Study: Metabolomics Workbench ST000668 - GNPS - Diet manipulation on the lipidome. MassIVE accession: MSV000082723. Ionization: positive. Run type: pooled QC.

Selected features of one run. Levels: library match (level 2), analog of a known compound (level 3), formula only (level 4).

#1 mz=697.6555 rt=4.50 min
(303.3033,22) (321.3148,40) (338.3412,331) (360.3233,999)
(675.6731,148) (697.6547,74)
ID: Ion formula C44H86N2NaO2+; adduct and structure open. (p = 0.94).
Peaks: 338.3412 C22H44NO+; 697.6547 precursor

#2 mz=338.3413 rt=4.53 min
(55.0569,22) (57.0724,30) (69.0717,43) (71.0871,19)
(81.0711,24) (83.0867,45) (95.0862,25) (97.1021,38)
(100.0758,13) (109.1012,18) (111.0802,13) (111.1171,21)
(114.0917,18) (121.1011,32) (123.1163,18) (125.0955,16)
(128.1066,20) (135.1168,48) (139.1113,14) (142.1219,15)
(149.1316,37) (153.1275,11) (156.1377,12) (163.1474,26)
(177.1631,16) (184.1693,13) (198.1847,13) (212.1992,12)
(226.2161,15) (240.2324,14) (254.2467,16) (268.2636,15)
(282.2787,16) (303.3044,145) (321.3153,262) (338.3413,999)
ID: [M+H]+ of FA 22:1 amide, C22H43NO; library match, given at the level the spectrum supports. Class: fatty acid amide. Possibly an in-source product of 1.
Peaks: 81.0711 C6H9+; 83.0867 C6H11+; 95.0862 C7H11+; 97.1021 C7H13+; 100.0758 C5H10NO+; 109.1012 C8H13+; 111.0802 C7H11O+; 111.1171 C8H15+; 114.0917 C6H12NO+; 121.1011 C9H13+; 123.1163 C9H15+; 125.0955 C8H13O+; 128.1066 C7H14NO+; 135.1168 C10H15+; 139.1113 C9H15O+; 142.1219 C8H16NO+; 149.1316 C11H17+; 156.1377 C9H18NO+; 163.1474 C12H19+; 177.1631 C13H21+; 184.1693 C11H22NO+; 198.1847 C12H24NO+; 212.1992 C13H26NO+; 226.2161 C14H28NO+; 240.2324 C15H30NO+ (loss of C7H14); 254.2467 C16H32NO+ (loss of C6H12); 303.3044 C22H39+ (loss of H2O + NH3); 321.3153 C22H41O+ (loss of NH3); 338.3413 precursor

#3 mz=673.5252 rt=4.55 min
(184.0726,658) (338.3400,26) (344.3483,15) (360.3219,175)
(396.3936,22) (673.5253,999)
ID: SM 32:2;O2, C37H73N2O6P, [M+H]+; sphingomyelin by its class-specific fragments. Sum composition; the individual chains are not resolved.
Peaks: 184.0726 C5H15NO4P+; 673.5253 precursor

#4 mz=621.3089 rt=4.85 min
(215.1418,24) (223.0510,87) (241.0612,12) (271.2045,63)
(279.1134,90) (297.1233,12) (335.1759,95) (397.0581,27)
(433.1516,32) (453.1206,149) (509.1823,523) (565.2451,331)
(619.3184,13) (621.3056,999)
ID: Ion C33H51O7P2+, likely [M+H]+ of C33H50O7P2; structure open. Class: Benzene and substituted derivatives. (p = 0.94).
Possible structures for C33H50O7P2 [M+H]+ (probability): CC(C)(C)c1ccc(OP2OCC3(CO2)COP(=O)(Oc2ccc(C(C)(C)C)cc2C(C)(C)C)OC3)c(C(C)(C)C)c1: 30%; CC(C)(C)c1ccc(OP2(=O)OCC3(CO2)COP(=O)(c2ccc(C(C)(C)C)cc2C(C)(C)C)OC3)c(C(C)(C)C)c1 (in silico): 4%; none of these: 66%
Peaks: 215.1418 C15H19O+; 271.2045 C19H27O+; 397.0581 C17H19O7P2+; 433.1516 C19H31O7P2+; 453.1206 C21H27O7P2+; 509.1823 C25H35O7P2+; 565.2451 C29H43O7P2+ (loss of C4H8); 621.3056 precursor

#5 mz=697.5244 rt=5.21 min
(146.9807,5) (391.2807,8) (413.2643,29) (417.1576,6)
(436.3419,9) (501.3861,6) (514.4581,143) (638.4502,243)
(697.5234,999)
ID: Lipid SM 32:1;O2 (C37H75N2O6P, [M+Na]+); chains and positions are not fixed. (p = 0.94).
Peaks: 638.4502 C34H66NNaO6P+ (loss of C3H9N); 697.5234 precursor

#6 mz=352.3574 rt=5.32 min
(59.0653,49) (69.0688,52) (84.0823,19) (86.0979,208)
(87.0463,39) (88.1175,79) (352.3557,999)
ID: Unknown.

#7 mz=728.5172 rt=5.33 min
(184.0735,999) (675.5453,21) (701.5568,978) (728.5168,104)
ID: phosphatidylcholine; PC 32:3; C40H74NO8P; [M+H]+.
Peaks: 184.0735 C5H15NO4P+; 728.5168 precursor

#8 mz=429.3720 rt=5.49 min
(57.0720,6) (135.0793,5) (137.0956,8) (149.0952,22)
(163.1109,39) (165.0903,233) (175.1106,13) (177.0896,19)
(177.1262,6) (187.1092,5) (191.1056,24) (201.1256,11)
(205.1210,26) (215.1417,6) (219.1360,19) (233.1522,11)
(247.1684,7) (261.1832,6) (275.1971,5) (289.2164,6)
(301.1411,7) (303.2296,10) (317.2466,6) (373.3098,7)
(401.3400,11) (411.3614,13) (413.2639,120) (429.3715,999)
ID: Ion formula C29H49O2+; adduct and structure open. Class: Prenol lipids. Possibly formed in the source. (p = 0.99).
Peaks: 149.0952 C10H13O+; 163.1109 C11H15O+; 165.0903 C10H13O2+; 175.1106 C12H15O+; 177.0896 C11H13O2+; 191.1056 C12H15O2+; 201.1256 C14H17O+; 205.1210 C13H17O2+; 219.1360 C14H19O2+; 233.1522 C15H21O2+; 303.2296 C20H31O2+; 401.3400 C27H45O2+ (loss of C2H4); 411.3614 C29H47O+ (loss of H2O); 429.3715 precursor

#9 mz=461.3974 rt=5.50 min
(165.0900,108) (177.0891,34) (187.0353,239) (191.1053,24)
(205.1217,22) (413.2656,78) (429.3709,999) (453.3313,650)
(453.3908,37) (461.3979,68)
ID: Ion C30H53O3+, likely [M+H]+ of C30H52O3; structure open. Class: Prenol lipids. (p = 0.91).
Possible structures for C30H52O3 [M+H]+ (probability): COCc1c(C)c2c(c(C)c1O)CCC(C)(CCCC(C)CCCC(C)CCCC(C)C)O2: 8%; COC(C)(CCCC(C)CCCC(C)CCCC(C)C)CCC1=C(C)C(=O)C(C)=C(C)C1=O: 7%; COCc1c(C)c(C)c(O)c2c1OC(C)(CCCC(C)CCCC(C)CCCC(C)C)CC2: 6%; COC1Cc2c(C)c(O)c(C)c(C)c2OC1(C)CCCC(C)CCCC(C)CCCC(C)C: 6%; none of these: 73%
Peaks: 165.0900 C10H13O2+; 429.3709 C29H49O2+ (loss of CH4O); 461.3979 precursor

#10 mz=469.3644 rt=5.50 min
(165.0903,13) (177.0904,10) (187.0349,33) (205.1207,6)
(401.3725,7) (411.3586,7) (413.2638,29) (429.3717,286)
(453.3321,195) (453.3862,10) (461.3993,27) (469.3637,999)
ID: Ion C29H50NaO3+, likely [M+Na]+ of C29H50O3; structure open. (p = 0.94).
Possible structures for C29H50O3 [M+Na]+ (probability): Tocopherylquinone, CC1=C(C)C(=O)C(CCC(C)(O)CCCC(C)CCCC(C)CCCC(C)C)=C(C)C1=O: 25%; Cc1c(O)c(C)c2c(c1CO)OC(C)(CCCC(C)CCCC(C)CCCC(C)C)CC2: 24%; Cc1c(O)cc(CCC(C)CCCC(C)CCCC(C)CCCC(C)C)c(C(=O)O)c1C: 7%; Cc1c(C)c2c(c(C)c1O)CCC(C)(CCCC(C)CCCC(C)CCCC(C)(C)O)O2: 6%; Cc1c(C)c2c(c(C)c1OO)CCC(C)(CCCC(C)CCCC(C)CCCC(C)C)O2: 6%; none of these: 32%
Peaks: 165.0903 C10H13O2+; 187.0349 C9H8NaO3+; 453.3321 C28H46NaO3+ (loss of CH4); 469.3637 precursor

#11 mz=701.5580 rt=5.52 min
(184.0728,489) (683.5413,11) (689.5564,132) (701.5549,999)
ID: Level 3: SM 34:2;O2 | C39H77N2O6P | [M+H]+.
Peaks: 184.0728 C5H15NO4P+; 701.5549 precursor

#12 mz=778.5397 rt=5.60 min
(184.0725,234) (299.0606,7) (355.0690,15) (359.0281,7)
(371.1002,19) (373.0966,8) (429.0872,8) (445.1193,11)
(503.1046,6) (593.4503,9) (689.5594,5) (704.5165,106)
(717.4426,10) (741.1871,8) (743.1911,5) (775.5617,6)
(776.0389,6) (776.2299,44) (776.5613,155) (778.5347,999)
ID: Level 3: PC 36:6 | C44H76NO8P | [M+H]+.
Peaks: 184.0725 C5H15NO4P+; 778.5347 precursor
